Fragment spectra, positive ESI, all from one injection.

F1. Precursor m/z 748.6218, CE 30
DOMINANT [>70%]:
184.0735 [C5H15NO4P+]
TRACE [<10%]:
86.0971 [C5H12N+], 102.1282 [C6H16N+], 264.2687
Which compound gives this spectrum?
[M+H]+ of PC O-34:0, C42H86NO7P (rule-based lipid annotation). Sum composition; the individual chains are not resolved. Eluted at 1403 s.

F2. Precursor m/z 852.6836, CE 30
DOMINANT [>70%]:
184.0735 [C5H15NO4P+]
TRACE [<10%]:
86.0971 [C5H12N+], 125.0001
Annotation?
[M+H]+ of PC O-42:4, C50H94NO7P (rule-based lipid annotation). Eluted at 1403 s.

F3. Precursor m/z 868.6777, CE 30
DOMINANT [>70%]:
184.0734 [C5H15NO4P+]
TRACE [<10%]:
86.0970 [C5H12N+], 125.0000
Identity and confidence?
C50H95NO8P+; most likely C50H94NO8P as [M+H]+. No structure assigned. Eluted at 1420 s.

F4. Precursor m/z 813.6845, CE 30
DOMINANT [>70%]:
184.0735 [C5H15NO4P+]
TRACE [<10%]:
86.0971 [C5H12N+], 125.0001
What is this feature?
sphingomyelin; SM 42:2;O2; C47H93N2O6P; [M+H]+. Eluted at 1423 s.

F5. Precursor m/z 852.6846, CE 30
DOMINANT [>70%]:
184.0735 [C5H15NO4P+]
TRACE [<10%]:
81.0706, 86.0971 [C5H12N+], 95.0861, 125.0000
Which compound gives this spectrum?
[M+H]+ of PC O-42:4, C50H94NO7P (rule-based lipid annotation). Sum composition; the individual chains are not resolved. Eluted at 1437 s.

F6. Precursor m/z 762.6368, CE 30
DOMINANT [>70%]:
184.0735 [C5H15NO4P+]
TRACE [<10%]:
86.0971 [C5H12N+], 102.1283
Best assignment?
Level 3: PC O-35:0 | C43H88NO7P | [M+H]+. Sum composition; the individual chains are not resolved. Eluted at 1444 s.

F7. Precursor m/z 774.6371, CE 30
DOMINANT [>70%]:
184.0735 [C5H15NO4P+]
TRACE [<10%]:
60.0816, 86.0971 [C5H12N+]
Annotation?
ether phosphatidylcholine; PC O-36:1; C44H88NO7P; [M+H]+. Only the total of carbons and double bonds is known. Eluted at 1475 s.

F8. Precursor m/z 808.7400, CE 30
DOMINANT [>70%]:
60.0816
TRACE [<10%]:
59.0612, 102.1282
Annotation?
No confident match or formula. Eluted at 1639 s.

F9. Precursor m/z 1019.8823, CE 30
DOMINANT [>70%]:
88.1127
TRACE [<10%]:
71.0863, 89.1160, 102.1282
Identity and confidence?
Unassigned. Eluted at 1672 s.

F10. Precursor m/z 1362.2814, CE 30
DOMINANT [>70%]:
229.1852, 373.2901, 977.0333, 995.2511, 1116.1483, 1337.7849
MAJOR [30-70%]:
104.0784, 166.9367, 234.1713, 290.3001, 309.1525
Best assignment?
No annotation. Eluted at 1738 s.

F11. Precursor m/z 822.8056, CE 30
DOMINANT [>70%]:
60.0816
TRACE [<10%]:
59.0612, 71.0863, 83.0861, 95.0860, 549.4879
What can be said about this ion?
No confident match or formula. Eluted at 1824 s.

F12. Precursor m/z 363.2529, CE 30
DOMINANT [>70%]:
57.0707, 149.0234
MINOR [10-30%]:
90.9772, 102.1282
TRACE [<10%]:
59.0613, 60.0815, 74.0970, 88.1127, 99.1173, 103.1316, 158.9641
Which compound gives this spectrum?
No annotation. Eluted at 1843 s.

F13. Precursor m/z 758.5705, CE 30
DOMINANT [>70%]:
184.0733 [C5H15NO4P+]
MAJOR [30-70%]:
69.0341 [C4H5O+]
MINOR [10-30%]:
74.0968 [C4H12N+], 89.8779, 91.0576, 102.1281 [C6H16N+], 106.0434, 225.0428, 227.9382, 299.0622, 339.3569, 374.4516, 440.9634, 540.1053
What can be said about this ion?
PC 34:2, C42H80NO8P, [M+H]+; phosphatidylcholine by its class-specific fragments. Eluted at 1965 s.

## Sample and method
Species: Homo sapiens
MS platform: Thermo Q Exactive Orbitrap
Run details: extract: methanol/MTBE/water lipid extraction (upper MTBE phase); material: pancreatic cancer cells; strain: MiaPaCa-2; chromatography: Reversed phase; Cadenza CD-C18 HPLC column (3.0 μm) 2.0 mm i.d. x 150 mm length (Imtakt, CD025)
Data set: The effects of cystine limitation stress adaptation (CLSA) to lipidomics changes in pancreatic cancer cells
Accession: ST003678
